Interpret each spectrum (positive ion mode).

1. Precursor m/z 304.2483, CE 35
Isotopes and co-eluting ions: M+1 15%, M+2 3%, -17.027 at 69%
55.054 ... 11 [C4H7+]; 69.070 ... 86 [C5H9+]; 111.117 ... 100 [C8H15+ (loss of C8H19NO4)]; 112.896 ... 5; 199.170 ... 14 [C12H23O2+ (loss of C4H11NO2)]
Call: Ion formula C16H34NO4+; adduct and structure open. Likely class: Carboxylic acids and derivatives. Retention 18.9 min.

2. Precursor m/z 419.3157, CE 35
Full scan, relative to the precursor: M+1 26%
57.070 ... 30 [C4H9+]; 71.086 ... 68 [C5H11+]; 85.102 ... 38 [C6H13+]; 112.896 ... 10; 149.024 ... 100 [C8H5O3+]; 275.177 ... 6
284.755 ... 7; 413.748 ... 7
Call: Precursor ion composition C26H43O4+; no structure assigned. Retention 18.9 min.

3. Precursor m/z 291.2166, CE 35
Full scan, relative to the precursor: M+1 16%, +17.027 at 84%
57.034 ... 100 [C3H5O+]; 115.075 ... 49 [C6H11O2+ (loss of C9H20O3)]; 125.097 ... 56 [C8H13O+ (loss of C7H18O4)]; 266.238 ... 56
Call: Ion formula C15H31O5+; adduct and structure open. Retention 18.9 min.

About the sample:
Source: Vibrio cholerae
MS platform: Thermo Fusion Orbitrap
Study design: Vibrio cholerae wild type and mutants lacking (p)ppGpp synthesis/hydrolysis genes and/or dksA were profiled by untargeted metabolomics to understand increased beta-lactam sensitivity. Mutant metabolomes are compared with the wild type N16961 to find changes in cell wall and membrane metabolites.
Material: bacterial cells
Method: hilic pos
Strain: N16961 background
This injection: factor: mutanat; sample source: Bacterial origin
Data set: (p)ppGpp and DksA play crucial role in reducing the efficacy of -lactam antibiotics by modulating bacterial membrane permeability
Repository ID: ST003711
